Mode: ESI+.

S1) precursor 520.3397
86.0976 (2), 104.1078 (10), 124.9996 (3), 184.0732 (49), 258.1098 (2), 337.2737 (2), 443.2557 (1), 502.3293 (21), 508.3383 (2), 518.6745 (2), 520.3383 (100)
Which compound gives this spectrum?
Lipid: LPC 18:2 (C26H50NO7P, [M+H]+). It comes off at 1.5 min.
Annotated peaks: 520.3383: C26H51NO7P+ precursor | 502.3293: C26H49NO6P+ (H2O lost) | 337.2737: C21H37O3+ (C5H14NO4P lost) | 184.0732: C5H15NO4P+ | 124.9996: C2H6O4P+ | 104.1078: C5H14NO+

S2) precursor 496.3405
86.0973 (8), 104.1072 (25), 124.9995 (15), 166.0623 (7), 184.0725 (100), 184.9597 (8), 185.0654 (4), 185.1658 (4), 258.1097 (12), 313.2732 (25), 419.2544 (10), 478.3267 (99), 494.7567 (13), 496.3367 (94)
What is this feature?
Lipid: LPC 16:0 (C24H50NO7P, [M+H]+). It comes off at 1.6 min.
Annotated peaks: 496.3367: C24H51NO7P+ precursor | 478.3267: C24H49NO6P+ (H2O lost) | 419.2544: C21H40O6P+ (C3H11NO lost) | 313.2732: C19H37O3+ (C5H14NO4P lost) | 258.1097: C8H21NO6P+ | 184.0725: C5H15NO4P+ | 166.0623: C5H13NO3P+ | 124.9995: C2H6O4P+ | 104.1072: C5H14NO+ | 86.0973: C5H12N+

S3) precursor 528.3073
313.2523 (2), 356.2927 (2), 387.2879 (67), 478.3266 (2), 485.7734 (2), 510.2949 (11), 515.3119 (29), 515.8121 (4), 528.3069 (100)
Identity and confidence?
LPE 22:5, C27H46NO7P, [M+H]+; lysophosphatidylethanolamine by its class-specific fragments. It comes off at 1.7 min.
Annotated peaks: 528.3069: C27H47NO7P+ precursor | 510.2949: C27H45NO6P+ (H2O lost) | 387.2879: C25H39O3+ (C2H8NO4P lost)

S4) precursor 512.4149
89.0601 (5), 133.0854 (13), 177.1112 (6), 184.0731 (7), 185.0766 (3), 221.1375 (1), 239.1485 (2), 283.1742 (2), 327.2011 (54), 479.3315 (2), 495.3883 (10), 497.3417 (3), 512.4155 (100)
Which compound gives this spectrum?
C26H58NO8+; most likely C26H54O8 as [M+NH4]+. No structure assigned. Class: Organooxygen compounds. It comes off at 1.7 min.
Chance of each structure for C26H54O8 [M+NH4]+: 18% Dodecylheptaglycol, CCCCCCCCCCCCOCCOCCOCCOCCOCCOCCOCCO | 7% CCCCCCCCCCC(C)OCCOCCOCCOCCOCCOCCOCCO (in silico) | 6% CCCCCCCC(CCCC)OCCOCCOCCOCCOCCOCCOCCO | 69% something else
Annotated peaks: 512.4155: C26H58NO8+ precursor | 495.3883: C26H55O8+ (NH3 lost) | 327.2011: C14H31O8+ (C12H27N lost) | 184.0731: C9H12O4+• | 177.1112: C8H17O4+ | 133.0854: C6H13O3+ | 89.0601: C4H9O2+

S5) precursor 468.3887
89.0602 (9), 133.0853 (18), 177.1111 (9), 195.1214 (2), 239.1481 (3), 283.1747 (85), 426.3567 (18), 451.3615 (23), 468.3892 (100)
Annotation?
C24H54NO7+; most likely C24H50O7 as [M+NH4]+. No structure assigned. Class: Organooxygen compounds. It comes off at 1.7 min.
Chance of each structure for C24H50O7 [M+NH4]+: 45% Hexaethylene glycol monododecyl ether, CCCCCCCCCCCCOCCOCCOCCOCCOCCOCCO | 4% CCCCCCCCCCC(C)OCCOCCOCCOCCOCCOCCO (in silico) | 3% CCCCCCCC(CCCC)OCCOCCOCCOCCOCCOCCO | 48% something else
Annotated peaks: 468.3892: C24H54NO7+ precursor | 451.3615: C24H51O7+ (NH3 lost) | 283.1747: C12H27O7+ (C12H27N lost)

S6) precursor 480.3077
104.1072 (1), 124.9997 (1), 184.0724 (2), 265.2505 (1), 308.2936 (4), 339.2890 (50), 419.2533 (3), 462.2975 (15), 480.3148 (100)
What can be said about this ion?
Level 3: LPE 18:1 | C23H46NO7P | [M+H]+. It comes off at 1.9 min.
Annotated peaks: 462.2975: C23H45NO6P+ (H2O lost) | 419.2533: C21H40O6P+ (C2H7NO lost) | 339.2890: C21H39O3+ (C2H8NO4P lost) | 308.2936: C20H38NO+ (C3H9O6P lost)

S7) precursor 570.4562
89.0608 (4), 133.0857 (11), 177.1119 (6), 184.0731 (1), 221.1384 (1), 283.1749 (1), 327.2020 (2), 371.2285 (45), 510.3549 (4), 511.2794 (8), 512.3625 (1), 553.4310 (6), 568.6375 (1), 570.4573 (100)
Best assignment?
C29H64NO9+; most likely C29H60O9 as [M+NH4]+. No structure assigned. Class: Organooxygen compounds. It comes off at 1.9 min.
Chance of each structure for C29H60O9 [M+NH4]+: 23% CCCCCCCCCCCC(C)OCCOCCOCCOCCOCCOCCOCCOCCO | 6% CCCCCCCCCCCCCOCCOCCOCCOCCOCCOCCOCCOCCO | 3% CCCCCCC(CCCCCC)OCCOCCOCCOCCOCCOCCOCCOCCO (in silico) | 68% something else
Annotated peaks: 570.4573: C29H64NO9+ precursor | 553.4310: C29H61O9+ (NH3 lost) | 371.2285: C16H35O9+ (C13H29N lost) | 177.1119: C8H17O4+ | 133.0857: C6H13O3+

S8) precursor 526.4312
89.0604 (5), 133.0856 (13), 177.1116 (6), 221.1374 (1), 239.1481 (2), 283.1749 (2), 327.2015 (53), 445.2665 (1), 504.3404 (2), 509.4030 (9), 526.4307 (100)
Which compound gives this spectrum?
C27H60NO8+; most likely C27H56O8 as [M+NH4]+. No structure assigned. Class: Organooxygen compounds. It comes off at 2.0 min.
Annotated peaks: 526.4307: C27H60NO8+ precursor | 509.4030: C27H57O8+ (NH3 lost) | 327.2015: C14H31O8+ (C13H29N lost)

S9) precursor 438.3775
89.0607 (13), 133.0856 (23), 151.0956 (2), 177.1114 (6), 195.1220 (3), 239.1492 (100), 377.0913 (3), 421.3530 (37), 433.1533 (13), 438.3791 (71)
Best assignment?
C23H52NO6+; most likely C23H48O6 as [M+NH4]+. No structure assigned. Class: Organooxygen compounds. It comes off at 2.1 min.
Chance of each structure for C23H48O6 [M+NH4]+: 16% 2-[2-[2-[2-(2-tridecoxyethoxy)ethoxy]ethoxy]ethoxy]ethanol, CCCCCCCCCCCCCOCCOCCOCCOCCOCCO | 6% CCCCCCCCCCCC(C)OCCOCCOCCOCCOCCO (in silico) | 78% something else
Annotated peaks: 438.3791: C23H52NO6+ precursor | 421.3530: C23H49O6+ (NH3 lost) | 239.1492: C10H23O6+ (C13H29N lost)

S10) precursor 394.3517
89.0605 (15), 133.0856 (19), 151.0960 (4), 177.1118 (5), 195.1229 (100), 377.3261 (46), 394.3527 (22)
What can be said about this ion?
C21H48NO5+; most likely C21H44O5 as [M+NH4]+. No structure assigned. Class: Organooxygen compounds. It comes off at 2.2 min.
Chance of each structure for C21H44O5 [M+NH4]+: 26% 2-[2-[2-(2-tridecoxyethoxy)ethoxy]ethoxy]ethanol, CCCCCCCCCCCCCOCCOCCOCCOCCO | 3% 2-[2-[2-[2-(11-methyldodecoxy)ethoxy]ethoxy]ethoxy]ethanol, CC(C)CCCCCCCCCCOCCOCCOCCOCCO | 71% something else
Annotated peaks: 394.3527: C21H48NO5+ precursor | 377.3261: C21H45O5+ (NH3 lost) | 195.1229: C8H19O5+ (C13H29N lost)

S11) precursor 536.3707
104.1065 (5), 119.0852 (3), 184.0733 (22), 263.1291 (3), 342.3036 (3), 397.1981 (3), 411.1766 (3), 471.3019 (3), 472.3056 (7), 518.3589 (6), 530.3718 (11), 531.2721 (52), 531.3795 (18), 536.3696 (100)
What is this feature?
Fragments are those of a lysophosphatidylcholine. Mass fits LPC 19:1, C27H54NO7P, as [M+H]+. It comes off at 2.2 min.
Annotated peaks: 536.3696: C27H55NO7P+ precursor | 518.3589: C27H53NO6P+ (H2O lost) | 263.1291: C15H19O4+ | 184.0733: C5H15NO4P+ | 119.0852: C9H11+ | 104.1065: C5H14NO+

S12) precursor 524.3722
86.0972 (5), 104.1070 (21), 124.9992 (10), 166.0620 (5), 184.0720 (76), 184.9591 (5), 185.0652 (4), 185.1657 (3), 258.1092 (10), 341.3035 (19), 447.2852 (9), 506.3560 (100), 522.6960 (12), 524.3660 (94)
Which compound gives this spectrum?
[M+H]+ of LPC 18:0, C26H54NO7P (rule-based lipid annotation). The spectrum gives chain length, not branching or attachment site. It comes off at 2.4 min.
Annotated peaks: 524.3660: C26H55NO7P+ precursor | 447.2852: C23H44O6P+ (C3H11NO lost) | 341.3035: C21H41O3+ (C5H14NO4P lost) | 258.1092: C8H21NO6P+ | 184.0720: C5H15NO4P+ | 166.0620: C5H13NO3P+ | 124.9992: C2H6O4P+ | 104.1070: C5H14NO+ | 86.0972: C5H12N+

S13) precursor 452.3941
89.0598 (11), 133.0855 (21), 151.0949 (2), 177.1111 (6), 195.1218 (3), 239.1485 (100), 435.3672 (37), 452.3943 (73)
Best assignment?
C24H54NO6+; most likely C24H50O6 as [M+NH4]+. No structure assigned. Class: Organooxygen compounds. It comes off at 2.6 min.
Chance of each structure for C24H50O6 [M+NH4]+: 43% CCCCCCCCCCCCCCOCCOCCOCCOCCOCCO | 5% CCCCCCCCCCCCC(C)OCCOCCOCCOCCOCCO (in silico) | 52% something else
Annotated peaks: 452.3943: C24H54NO6+ precursor | 435.3672: C24H51O6+ (NH3 lost) | 239.1485: C10H23O6+

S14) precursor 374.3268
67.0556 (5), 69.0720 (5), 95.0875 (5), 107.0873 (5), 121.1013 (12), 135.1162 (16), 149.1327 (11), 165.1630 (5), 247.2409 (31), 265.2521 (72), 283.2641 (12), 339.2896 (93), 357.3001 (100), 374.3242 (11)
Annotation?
[M+NH4]+ of MG 18:1, C21H40O4. It comes off at 2.9 min.
Annotated peaks: 374.3242: C21H44NO4+ precursor | 357.3001: C21H41O4+ (NH3 lost) | 339.2896: C21H39O3+ (H2O + NH3 lost) | 283.2641: C18H35O2+ (C3H9NO2 lost) | 265.2521: C18H33O+ (C3H11NO3 lost) | 247.2409: C18H31+ (C3H13NO4 lost) | 165.1630: C12H21+ | 149.1327: C11H17+ | 135.1162: C10H15+ | 121.1013: C9H13+

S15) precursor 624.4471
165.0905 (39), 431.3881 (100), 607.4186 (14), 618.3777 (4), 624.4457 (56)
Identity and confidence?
C35H62NO8+; most likely C35H58O8 as [M+NH4]+. No structure assigned. Class: Prenol lipids. It comes off at 3.1 min.
Chance of each structure for C35H58O8 [M+NH4]+: 23% Cc1c(C)c2c(c(C)c1OC1OC(C(=O)O)C(O)C(O)C1O)CCC(C)(CCCC(C)CCCC(C)CCCC(C)C)O2 (in silico) | 77% something else
Annotated peaks: 624.4457: C35H62NO8+ precursor | 607.4186: C35H59O8+ (NH3 lost) | 431.3881: C29H51O2+ (C6H11NO6 lost) | 165.0905: C10H13O2+

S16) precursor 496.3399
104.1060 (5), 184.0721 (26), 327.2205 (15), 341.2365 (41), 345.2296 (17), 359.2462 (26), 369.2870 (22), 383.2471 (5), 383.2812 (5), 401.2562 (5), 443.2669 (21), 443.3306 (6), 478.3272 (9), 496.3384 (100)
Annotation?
[M+H]+ of LPC 16:0, C24H50NO7P (rule-based lipid annotation). It comes off at 3.2 min.
Annotated peaks: 496.3384: C24H51NO7P+ precursor | 478.3272: C24H49NO6P+ (H2O lost) | 184.0721: C5H15NO4P+ | 104.1060: C5H14NO+

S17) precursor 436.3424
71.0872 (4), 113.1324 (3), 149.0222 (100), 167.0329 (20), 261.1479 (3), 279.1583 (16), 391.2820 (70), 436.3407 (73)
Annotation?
C26H46NO4+; most likely C26H42O4 as [M+NH4]+. No structure assigned. Class: Benzene and substituted derivatives. It comes off at 3.6 min.
Annotated peaks: 436.3407: C26H46NO4+ precursor | 391.2820: C24H39O4+ (C2H7N lost) | 279.1583: C16H23O4+ (C10H23N lost) | 167.0329: C8H7O4+ | 149.0222: C8H5O3+

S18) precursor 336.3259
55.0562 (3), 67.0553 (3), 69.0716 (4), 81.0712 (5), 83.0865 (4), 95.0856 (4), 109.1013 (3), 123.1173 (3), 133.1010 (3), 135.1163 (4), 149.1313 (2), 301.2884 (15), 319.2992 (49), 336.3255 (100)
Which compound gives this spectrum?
Ion formula C22H42NO+; adduct and structure open. It comes off at 3.8 min.
Annotated peaks: 336.3255: C22H42NO+ precursor | 319.2992: C22H39O+ (NH3 lost) | 301.2884: C22H37+ (H2O + NH3 lost) | 149.1313: C11H17+ (C11H25NO lost) | 135.1163: C10H15+ | 133.1010: C10H13+ | 123.1173: C9H15+ | 109.1013: C8H13+ | 95.0856: C7H11+ | 83.0865: C6H11+ | 67.0553: C5H7+

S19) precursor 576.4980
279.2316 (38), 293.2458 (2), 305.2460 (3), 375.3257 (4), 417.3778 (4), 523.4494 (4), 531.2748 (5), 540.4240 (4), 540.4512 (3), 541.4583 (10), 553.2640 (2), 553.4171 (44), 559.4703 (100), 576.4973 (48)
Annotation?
C36H66NO4+; most likely C36H62O4 as [M+NH4]+. No structure assigned. It comes off at 3.9 min.
Annotated peaks: 576.4973: C36H66NO4+ precursor | 559.4703: C36H63O4+ (NH3 lost) | 541.4583: C36H61O3+ (H2O + NH3 lost) | 279.2316: C18H31O2+

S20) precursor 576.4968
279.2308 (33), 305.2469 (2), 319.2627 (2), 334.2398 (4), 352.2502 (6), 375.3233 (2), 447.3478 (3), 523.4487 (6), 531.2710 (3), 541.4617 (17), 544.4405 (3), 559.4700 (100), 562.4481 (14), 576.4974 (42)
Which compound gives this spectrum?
C36H66NO4+; most likely C36H62O4 as [M+NH4]+. No structure assigned. It comes off at 4.3 min.
Annotated peaks: 576.4974: C36H66NO4+ precursor | 559.4700: C36H63O4+ (NH3 lost) | 541.4617: C36H61O3+ (H2O + NH3 lost) | 523.4487: C36H59O2+ (2 H2O + NH3 lost) | 352.2502: C20H34NO4+ | 279.2308: C18H31O2+

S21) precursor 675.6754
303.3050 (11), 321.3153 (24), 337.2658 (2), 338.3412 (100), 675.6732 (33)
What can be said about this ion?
Ion formula C44H87N2O2+; adduct and structure open. Class: Fatty Acyls. It comes off at 4.6 min.
Annotated peaks: 675.6732: C44H87N2O2+ precursor | 338.3412: C22H44NO+ | 321.3153: C22H41O+ | 303.3050: C22H39+

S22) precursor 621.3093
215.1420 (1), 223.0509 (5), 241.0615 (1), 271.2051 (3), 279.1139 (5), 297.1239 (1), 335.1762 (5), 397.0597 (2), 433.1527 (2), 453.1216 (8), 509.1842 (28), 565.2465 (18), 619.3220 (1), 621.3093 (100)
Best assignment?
C33H51O7P2+; most likely C33H50O7P2 as [M+H]+. No structure assigned. Class: Benzene and substituted derivatives. It comes off at 4.9 min.
Chance of each structure for C33H50O7P2 [M+H]+: 30% CC(C)(C)c1ccc(OP2OCC3(CO2)COP(=O)(Oc2ccc(C(C)(C)C)cc2C(C)(C)C)OC3)c(C(C)(C)C)c1 | 4% CC(C)(C)c1ccc(OP2(=O)OCC3(CO2)COP(=O)(c2ccc(C(C)(C)C)cc2C(C)(C)C)OC3)c(C(C)(C)C)c1 (in silico) | 66% something else
Annotated peaks: 621.3093: C33H51O7P2+ precursor | 565.2465: C29H43O7P2+ (C4H8 lost) | 509.1842: C25H35O7P2+ (C8H16 lost) | 453.1216: C21H27O7P2+ (C12H24 lost) | 433.1527: C19H31O7P2+ (C14H20 lost) | 397.0597: C17H19O7P2+ | 279.1139: C15H20O3P+ | 271.2051: C19H27O+ | 223.0509: C11H12O3P+ | 215.1420: C15H19O+

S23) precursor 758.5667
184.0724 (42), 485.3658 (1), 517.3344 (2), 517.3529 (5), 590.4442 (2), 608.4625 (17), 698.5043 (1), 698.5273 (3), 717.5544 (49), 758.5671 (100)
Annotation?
PC 34:2, C42H80NO8P, [M+H]+; phosphatidylcholine by its class-specific fragments. It comes off at 5.1 min.
Annotated peaks: 758.5671: C42H81NO8P+ precursor | 184.0724: C5H15NO4P+

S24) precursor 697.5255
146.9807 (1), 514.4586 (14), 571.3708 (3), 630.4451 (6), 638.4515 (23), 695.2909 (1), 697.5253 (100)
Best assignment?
[M+Na]+ of SM 32:1;O2, C37H75N2O6P. It comes off at 5.2 min.
Annotated peaks: 697.5253: C37H75N2NaO6P+ precursor | 638.4515: C34H66NNaO6P+ (C3H9N lost)

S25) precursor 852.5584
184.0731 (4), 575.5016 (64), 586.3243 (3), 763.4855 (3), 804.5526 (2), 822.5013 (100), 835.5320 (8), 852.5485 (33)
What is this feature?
Level 3: PI 34:2 | C43H79O13P | [M+NH4]+. Sum composition; the individual chains are not resolved. It comes off at 5.3 min.
Annotated peaks: 852.5485: C43H83NO13P+ precursor | 835.5320: C43H80O13P+ (NH3 lost) | 575.5016: C37H67O4+

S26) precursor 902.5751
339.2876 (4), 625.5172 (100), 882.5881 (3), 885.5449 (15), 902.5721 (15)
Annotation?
C47H85NO13P+; most likely C47H81O13P as [M+NH4]+. No structure assigned. Class: Glycerophospholipids. It comes off at 5.3 min.
Annotated peaks: 902.5721: C47H85NO13P+ precursor | 885.5449: C47H82O13P+ (NH3 lost) | 339.2876: C21H39O3+

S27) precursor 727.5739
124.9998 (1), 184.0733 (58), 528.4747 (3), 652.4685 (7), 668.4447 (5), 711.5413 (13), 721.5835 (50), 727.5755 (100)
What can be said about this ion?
SM 36:3;O2, C41H79N2O6P, [M+H]+; sphingomyelin by its class-specific fragments. It comes off at 5.6 min.
Annotated peaks: 727.5755: C41H80N2O6P+ precursor | 711.5413: C40H76N2O6P+ (CH4 lost) | 528.4747: C35H62NO2+ (C6H18NO4P lost) | 184.0733: C5H15NO4P+

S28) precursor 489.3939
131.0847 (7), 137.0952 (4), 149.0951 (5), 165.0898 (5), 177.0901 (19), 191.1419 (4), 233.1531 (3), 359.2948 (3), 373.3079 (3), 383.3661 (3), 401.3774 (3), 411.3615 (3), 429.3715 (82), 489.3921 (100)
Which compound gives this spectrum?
Ion formula C31H53O4+; adduct and structure open. It comes off at 5.8 min.
Annotated peaks: 489.3921: C31H53O4+ precursor | 429.3715: C29H49O2+ (C2H4O2 lost) | 233.1531: C15H21O2+ | 191.1419: C13H19O+ | 177.0901: C11H13O2+ | 165.0898: C10H13O2+ | 149.0951: C10H13O+ | 137.0952: C9H13O+ | 131.0847: C10H11+

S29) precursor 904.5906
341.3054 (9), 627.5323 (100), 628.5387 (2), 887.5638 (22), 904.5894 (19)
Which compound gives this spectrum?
Level 3: PI 38:4 | C47H83O13P | [M+NH4]+. Sum composition; the individual chains are not resolved. It comes off at 5.9 min.
Annotated peaks: 904.5894: C47H87NO13P+ precursor | 887.5638: C47H84O13P+ (NH3 lost) | 627.5323: C41H71O4+ | 341.3054: C21H41O3+

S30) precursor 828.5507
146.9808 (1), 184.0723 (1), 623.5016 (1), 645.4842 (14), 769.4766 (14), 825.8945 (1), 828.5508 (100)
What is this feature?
C46H80NNaO8P+; most likely C46H80NO8P as [M+Na]+. No structure assigned. Class: Glycerophospholipids. It comes off at 6.0 min.
Annotated peaks: 828.5508: C46H80NNaO8P+ precursor | 769.4766: C43H71NaO8P+ (C3H9N lost) | 146.9808: C2H5NaO4P+

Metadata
Sample origin: Mus musculus
Preparation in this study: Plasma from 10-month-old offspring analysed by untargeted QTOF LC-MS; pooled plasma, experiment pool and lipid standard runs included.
Sample metadata: treatment: maternal Western high-fat diet, no BPA; time: 10 months; material: plasma
Study: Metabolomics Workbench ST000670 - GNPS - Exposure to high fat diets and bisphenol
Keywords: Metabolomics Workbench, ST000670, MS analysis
